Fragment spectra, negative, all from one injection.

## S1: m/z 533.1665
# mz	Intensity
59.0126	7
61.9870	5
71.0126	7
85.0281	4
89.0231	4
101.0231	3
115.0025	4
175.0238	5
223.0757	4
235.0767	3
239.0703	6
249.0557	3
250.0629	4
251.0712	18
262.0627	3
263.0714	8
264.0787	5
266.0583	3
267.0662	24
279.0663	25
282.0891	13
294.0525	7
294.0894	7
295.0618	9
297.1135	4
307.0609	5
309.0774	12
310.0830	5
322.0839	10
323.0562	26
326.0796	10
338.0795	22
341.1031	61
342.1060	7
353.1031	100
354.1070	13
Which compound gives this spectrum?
C26H29O12-; most likely C26H30O12 as [M-H]-. No structure assigned. Class: 2-arylbenzofuran flavonoids. Collision energy 27.5.
Peaks: 251.0712 C16H11O3-; 263.0714 C17H11O3-; 267.0662 C16H11O4-; 279.0663 C17H11O4-; 282.0891 C17H14O4-•; 295.0618 C17H11O5-; 297.1135 C18H17O4-; 307.0609 C18H11O5-; 309.0774 C18H13O5-; 322.0839 C19H14O5-•; 323.0562 C18H11O6-; 338.0795 C19H14O6-•; 341.1031 C19H17O6-; 353.1031 C20H17O6-
Structure candidates for C26H30O12 [M-H]-, most likely first: COc1cc(C2Oc3c(OC)cc(C=CC(=O)OC4OC(CO)C(O)C(O)C4O)cc3C2CO)ccc1O (in silico): 0.13; not listed: 0.87

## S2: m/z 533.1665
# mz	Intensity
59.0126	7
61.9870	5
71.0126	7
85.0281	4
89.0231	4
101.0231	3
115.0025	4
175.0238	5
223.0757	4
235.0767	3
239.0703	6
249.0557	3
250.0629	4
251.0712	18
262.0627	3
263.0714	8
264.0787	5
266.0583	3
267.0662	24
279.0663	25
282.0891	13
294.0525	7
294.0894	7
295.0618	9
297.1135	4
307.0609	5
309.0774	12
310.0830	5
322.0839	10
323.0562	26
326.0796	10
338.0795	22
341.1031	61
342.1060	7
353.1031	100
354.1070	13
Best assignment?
C26H29O12-; most likely C26H30O12 as [M-H]-. No structure assigned. Collision energy 27.5.
Peaks: 251.0712 C16H11O3-; 263.0714 C17H11O3-; 267.0662 C16H11O4-; 279.0663 C17H11O4-; 282.0891 C17H14O4-•; 295.0618 C17H11O5-; 297.1135 C18H17O4-; 307.0609 C18H11O5-; 309.0774 C18H13O5-; 322.0839 C19H14O5-•; 323.0562 C18H11O6-; 338.0795 C19H14O6-•; 341.1031 C19H17O6-; 353.1031 C20H17O6-
Structure candidates for C26H30O12 [M-H]-, most likely first: COc1cc(C2Oc3c(OC)cc(C=CC(=O)OC4OC(CO)C(O)C(O)C4O)cc3C2CO)ccc1O (in silico): 0.13; not listed: 0.87

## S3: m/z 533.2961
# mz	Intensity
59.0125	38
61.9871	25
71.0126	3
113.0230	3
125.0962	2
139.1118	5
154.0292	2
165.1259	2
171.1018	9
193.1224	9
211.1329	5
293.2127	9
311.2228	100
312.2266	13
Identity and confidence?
The ion is C26H45O11-. Collision energy 27.5.
Peaks: 293.2127 C18H29O3-; 311.2228 C18H31O4-

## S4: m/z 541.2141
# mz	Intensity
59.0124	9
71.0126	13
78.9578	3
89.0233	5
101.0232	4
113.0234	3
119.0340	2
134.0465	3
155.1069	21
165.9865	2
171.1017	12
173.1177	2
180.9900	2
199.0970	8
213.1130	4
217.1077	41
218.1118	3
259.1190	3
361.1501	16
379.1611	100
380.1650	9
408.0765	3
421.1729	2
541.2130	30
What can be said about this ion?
No confident match or formula. Collision energy 27.5.

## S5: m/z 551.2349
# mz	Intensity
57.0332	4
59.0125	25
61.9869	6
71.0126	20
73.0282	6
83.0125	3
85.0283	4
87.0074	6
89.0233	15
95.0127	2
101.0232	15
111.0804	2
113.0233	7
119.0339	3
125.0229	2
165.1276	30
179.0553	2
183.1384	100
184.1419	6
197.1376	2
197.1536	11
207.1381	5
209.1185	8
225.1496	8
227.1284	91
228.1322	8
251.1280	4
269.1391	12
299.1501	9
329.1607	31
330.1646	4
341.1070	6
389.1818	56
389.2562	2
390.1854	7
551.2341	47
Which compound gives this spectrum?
C24H39O14-; most likely C24H40O14 as [M-H]-. No structure assigned. Collision energy 27.5.
Peaks: 183.1384 C11H19O2-; 209.1185 C12H17O3-; 225.1496 C13H21O3-; 227.1284 C12H19O4-; 269.1391 C14H21O5-; 299.1501 C15H23O6-; 329.1607 C16H25O7-; 389.1818 C18H29O9-; 551.2341 C24H39O14- (precursor)

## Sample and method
Study organism: Polygonatum cyrtonema
MS platform: Q Exactive
Study: Reference metabolome of Polygonatum cyrtonema, several tissues, redundant spectra removed
